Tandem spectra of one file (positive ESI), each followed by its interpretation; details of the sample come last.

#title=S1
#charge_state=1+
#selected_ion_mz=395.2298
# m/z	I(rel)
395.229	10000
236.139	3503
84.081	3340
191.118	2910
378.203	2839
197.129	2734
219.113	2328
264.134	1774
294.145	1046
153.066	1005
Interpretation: Tentative composition C19H31N4O5+. Confidence 0.77. RT 156 s.

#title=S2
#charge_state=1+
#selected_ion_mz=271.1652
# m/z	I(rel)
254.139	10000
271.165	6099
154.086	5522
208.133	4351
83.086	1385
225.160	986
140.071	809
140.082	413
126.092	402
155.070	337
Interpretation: Ion C13H23N2O4+, likely [M+H]+ of C13H22N2O4; structure open. Class: Carboxylic acids and derivatives. Confidence 0.76. RT 143 s.

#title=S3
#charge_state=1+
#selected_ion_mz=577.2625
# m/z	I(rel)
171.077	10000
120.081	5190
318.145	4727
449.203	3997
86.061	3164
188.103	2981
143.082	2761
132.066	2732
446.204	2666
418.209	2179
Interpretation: Ion C26H37N6O9+, likely [M+H]+ of C26H36N6O9; structure open. Confidence 0.99. RT 142 s.

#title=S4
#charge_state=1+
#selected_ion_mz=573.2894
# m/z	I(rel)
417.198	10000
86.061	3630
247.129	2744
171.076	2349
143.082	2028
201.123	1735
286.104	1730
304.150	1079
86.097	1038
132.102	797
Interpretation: Ion C24H41N6O10+, likely [M+H]+ of C24H40N6O10; structure open. Class: Carboxylic acids and derivatives. Confidence 1.00. RT 150 s.

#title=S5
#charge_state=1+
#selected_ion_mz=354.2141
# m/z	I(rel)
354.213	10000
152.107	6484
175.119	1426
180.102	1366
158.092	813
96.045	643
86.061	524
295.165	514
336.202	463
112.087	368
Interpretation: Ion C16H28N5O4+, likely [M+H]+ of C16H27N5O4; structure open. Class: Carboxylic acids and derivatives. Confidence 0.95. RT 142 s.

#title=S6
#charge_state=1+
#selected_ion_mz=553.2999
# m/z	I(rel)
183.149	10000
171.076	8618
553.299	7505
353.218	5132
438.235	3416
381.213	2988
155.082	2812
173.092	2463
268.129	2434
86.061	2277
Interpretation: Ion C25H41N6O8+, likely [M+H]+ of C25H40N6O8; structure open. Confidence 0.92. RT 150 s.

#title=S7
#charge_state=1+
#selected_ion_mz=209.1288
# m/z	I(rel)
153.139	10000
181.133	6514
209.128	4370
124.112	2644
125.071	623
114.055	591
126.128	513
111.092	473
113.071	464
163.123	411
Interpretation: Ion formula C11H17N2O2+; adduct and structure open. Confidence 0.94. RT 154 s.

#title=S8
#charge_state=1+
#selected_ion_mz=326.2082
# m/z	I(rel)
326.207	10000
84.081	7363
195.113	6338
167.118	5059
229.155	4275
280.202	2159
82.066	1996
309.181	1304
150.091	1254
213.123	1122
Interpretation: Ion C16H28N3O4+, likely [M+H]+ of C16H27N3O4; structure open. Confidence 0.96. RT 157 s.

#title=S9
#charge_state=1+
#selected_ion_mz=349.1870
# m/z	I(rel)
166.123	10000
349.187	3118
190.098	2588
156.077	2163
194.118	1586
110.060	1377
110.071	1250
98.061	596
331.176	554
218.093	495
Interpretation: Ion formula C17H25N4O4+; adduct and structure open. Class: Carboxylic acids and derivatives. Confidence 0.98. RT 152 s.

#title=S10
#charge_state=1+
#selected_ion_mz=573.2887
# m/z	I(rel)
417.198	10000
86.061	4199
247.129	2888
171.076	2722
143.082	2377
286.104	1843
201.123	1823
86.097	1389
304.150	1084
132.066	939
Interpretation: Ion C24H41N6O10+, likely [M+H]+ of C24H40N6O10; structure open. Class: Carboxylic acids and derivatives. Confidence 0.99. RT 157 s.

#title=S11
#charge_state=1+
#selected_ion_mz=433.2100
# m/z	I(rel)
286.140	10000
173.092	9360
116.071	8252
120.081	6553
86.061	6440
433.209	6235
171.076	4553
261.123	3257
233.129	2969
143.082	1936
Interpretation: Ion C21H29N4O6+, likely [M+H]+ of C21H28N4O6; structure open. Class: Carboxylic acids and derivatives. Confidence 1.00. RT 140 s.
Structure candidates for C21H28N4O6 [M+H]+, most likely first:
NC(Cc1ccccc1)C(=O)N1CC(O)CC1C(=O)NCC(=O)N1CCCC1C(=O)O (in silico) (22%)
none of these (78%)

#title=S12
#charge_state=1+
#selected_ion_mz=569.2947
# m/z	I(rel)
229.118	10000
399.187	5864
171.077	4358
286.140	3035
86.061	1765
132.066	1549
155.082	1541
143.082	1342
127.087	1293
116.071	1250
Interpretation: Ion C25H41N6O9+, likely [M+H]+ of C25H40N6O9; structure open. Confidence 0.91. RT 140 s.
Structure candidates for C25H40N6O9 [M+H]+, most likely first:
CC(C)CC(NC(=O)CN)C(=O)N1CC(O)CC1C(=O)NCC(=O)N1CCCC1C(=O)N1CC(O)CC1C(=O)O (in silico) (8%)
CCC(C)C(NC(=O)CN)C(=O)N1CC(O)CC1C(=O)NCC(=O)N1CCCC1C(=O)N1CC(O)CC1C(=O)O (in silico) (3%)
none of these (89%)

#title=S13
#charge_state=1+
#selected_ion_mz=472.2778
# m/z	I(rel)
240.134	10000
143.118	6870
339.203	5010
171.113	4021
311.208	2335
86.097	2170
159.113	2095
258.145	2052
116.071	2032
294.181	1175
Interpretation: Ion C21H38N5O7+, likely [M+H]+ of C21H37N5O7; structure open. Confidence 0.99. RT 155 s.

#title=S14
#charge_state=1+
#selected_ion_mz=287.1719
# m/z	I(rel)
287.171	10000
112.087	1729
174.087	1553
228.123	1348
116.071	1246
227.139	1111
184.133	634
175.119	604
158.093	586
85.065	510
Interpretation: Ion C12H23N4O4+, likely [M+H]+ of C12H22N4O4; structure open. Class: Carboxylic acids and derivatives. Confidence 0.98. RT 156 s.

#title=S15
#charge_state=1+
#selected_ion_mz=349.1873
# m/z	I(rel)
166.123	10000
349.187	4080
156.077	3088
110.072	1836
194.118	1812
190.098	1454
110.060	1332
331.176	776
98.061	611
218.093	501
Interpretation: Ion formula C17H25N4O4+; adduct and structure open. Class: Carboxylic acids and derivatives. Confidence 0.98. RT 158 s.

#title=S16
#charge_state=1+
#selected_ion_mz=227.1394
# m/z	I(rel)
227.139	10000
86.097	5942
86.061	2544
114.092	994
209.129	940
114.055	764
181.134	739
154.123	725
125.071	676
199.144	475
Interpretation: Ion formula C11H19N2O3+; adduct and structure open. Class: Carboxylic acids and derivatives. Confidence 1.00. RT 140 s.

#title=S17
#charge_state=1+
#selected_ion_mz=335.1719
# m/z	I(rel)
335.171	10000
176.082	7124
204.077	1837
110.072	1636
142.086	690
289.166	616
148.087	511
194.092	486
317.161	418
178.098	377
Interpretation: Ion formula C16H23N4O4+; adduct and structure open. Class: Carboxylic acids and derivatives. Confidence 1.00. RT 161 s.

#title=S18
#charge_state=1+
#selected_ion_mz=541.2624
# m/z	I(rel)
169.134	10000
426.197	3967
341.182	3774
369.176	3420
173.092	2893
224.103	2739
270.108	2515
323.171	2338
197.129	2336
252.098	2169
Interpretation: Ion C23H37N6O9+, likely [M+H]+ of C23H36N6O9; structure open. Class: Polypeptides. Confidence 0.99. RT 143 s.

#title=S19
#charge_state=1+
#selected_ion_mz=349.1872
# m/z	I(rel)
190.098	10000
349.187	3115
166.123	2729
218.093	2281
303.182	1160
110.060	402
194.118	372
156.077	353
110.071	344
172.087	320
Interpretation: Tentative composition C17H25N4O4+. Class: Carboxylic acids and derivatives. Confidence 0.71. RT 142 s.

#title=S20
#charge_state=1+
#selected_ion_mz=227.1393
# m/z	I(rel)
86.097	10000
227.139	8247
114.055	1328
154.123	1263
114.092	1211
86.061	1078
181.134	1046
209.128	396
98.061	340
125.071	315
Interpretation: Ion formula C11H19N2O3+; adduct and structure open. Class: Carboxylic acids and derivatives. Confidence 1.00. RT 145 s.

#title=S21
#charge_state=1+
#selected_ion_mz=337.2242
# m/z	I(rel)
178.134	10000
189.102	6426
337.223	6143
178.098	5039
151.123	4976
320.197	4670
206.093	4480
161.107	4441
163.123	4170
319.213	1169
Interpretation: Ion C17H29N4O3+, likely [M+H]+ of C17H28N4O3; structure open. Class: Carboxylic acids and derivatives. Confidence 0.96. RT 141 s.

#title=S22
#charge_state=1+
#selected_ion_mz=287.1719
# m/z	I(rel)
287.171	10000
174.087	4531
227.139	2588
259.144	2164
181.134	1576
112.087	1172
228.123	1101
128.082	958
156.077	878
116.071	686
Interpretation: Ion C12H23N4O4+, likely [M+H]+ of C12H22N4O4; structure open. Class: Carboxylic acids and derivatives. Confidence 0.93. RT 150 s.

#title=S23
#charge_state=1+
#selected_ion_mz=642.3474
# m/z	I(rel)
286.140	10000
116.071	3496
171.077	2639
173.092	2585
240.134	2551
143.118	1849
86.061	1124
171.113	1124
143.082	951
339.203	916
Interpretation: Ion formula C28H48N7O10+; adduct and structure open. Class: Carboxylic acids and derivatives. Confidence 0.93. RT 160 s.

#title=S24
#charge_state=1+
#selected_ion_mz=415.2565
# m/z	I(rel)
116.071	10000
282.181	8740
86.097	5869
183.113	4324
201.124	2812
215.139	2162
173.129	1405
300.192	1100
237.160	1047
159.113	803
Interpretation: Ion C19H35N4O6+, likely [M+H]+ of C19H34N4O6; structure open. Class: Polypeptides. Confidence 0.99. RT 144 s.
Structure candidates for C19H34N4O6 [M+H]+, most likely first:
CC(C)CC(N)C(=O)NC(CO)C(=O)NC(C(=O)N1CCCC1C(=O)O)C(C)C (in silico) (12%)
CCC(C)C(N)C(=O)NC(CO)C(=O)NC(C(=O)N1CCCC1C(=O)O)C(C)C (in silico) (7%)
none of these (81%)

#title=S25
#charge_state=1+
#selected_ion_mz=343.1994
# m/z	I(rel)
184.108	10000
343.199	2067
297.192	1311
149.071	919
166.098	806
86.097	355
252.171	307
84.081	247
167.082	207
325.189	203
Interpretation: Not annotated. RT 156 s.

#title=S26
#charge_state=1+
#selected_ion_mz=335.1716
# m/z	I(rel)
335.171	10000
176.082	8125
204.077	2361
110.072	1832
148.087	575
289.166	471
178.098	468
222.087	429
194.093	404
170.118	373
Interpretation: Ion formula C16H23N4O4+; adduct and structure open. Class: Carboxylic acids and derivatives. Confidence 1.00. RT 155 s.

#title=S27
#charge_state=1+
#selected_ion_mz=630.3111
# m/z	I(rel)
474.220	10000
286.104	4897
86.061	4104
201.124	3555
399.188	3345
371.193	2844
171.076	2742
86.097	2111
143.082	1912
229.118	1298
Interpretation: Ion C26H44N7O11+, likely [M+H]+ of C26H43N7O11; structure open. Confidence 0.95. RT 153 s.

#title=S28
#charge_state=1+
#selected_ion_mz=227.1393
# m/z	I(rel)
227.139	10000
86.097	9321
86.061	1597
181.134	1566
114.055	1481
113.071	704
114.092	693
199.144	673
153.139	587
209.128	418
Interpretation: Ion formula C11H19N2O3+; adduct and structure open. Class: Carboxylic acids and derivatives. Confidence 1.00. RT 158 s.

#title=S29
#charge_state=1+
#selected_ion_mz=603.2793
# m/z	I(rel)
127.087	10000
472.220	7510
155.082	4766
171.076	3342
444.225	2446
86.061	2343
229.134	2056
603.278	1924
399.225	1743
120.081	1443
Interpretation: Ion C28H39N6O9+, likely [M+H]+ of C28H38N6O9; structure open. Confidence 0.98. RT 151 s.
Structure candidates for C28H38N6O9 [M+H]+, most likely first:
NCC(=O)N1CCCC1C(=O)N1CC(O)CC1C(=O)NCC(=O)NC(Cc1ccccc1)C(=O)N1CC(O)CC1C(=O)O (in silico) (17%)
NCC(=O)N1CCCC1C(=O)NC(Cc1ccc(O)cc1)C(=O)NCC(=O)N1CCCC1C(=O)N1CC(O)CC1C(=O)O (3%)
none of these (80%)

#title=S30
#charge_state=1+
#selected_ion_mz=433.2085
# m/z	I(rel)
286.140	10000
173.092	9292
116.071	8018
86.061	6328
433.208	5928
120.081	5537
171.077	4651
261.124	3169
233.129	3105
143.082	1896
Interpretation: Ion C21H29N4O6+, likely [M+H]+ of C21H28N4O6; structure open. Class: Carboxylic acids and derivatives. Confidence 1.00. RT 150 s.
Structure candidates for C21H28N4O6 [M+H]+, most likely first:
NC(Cc1ccccc1)C(=O)N1CC(O)CC1C(=O)NCC(=O)N1CCCC1C(=O)O (in silico) (22%)
none of these (78%)

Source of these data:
Organism or sample type: Alteromonas
Acquired on: Q Exactive
Medium: iron-supplemented medium
Method: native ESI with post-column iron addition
Extract: PPL SPE, not acidified
Genotype: wild type
Project: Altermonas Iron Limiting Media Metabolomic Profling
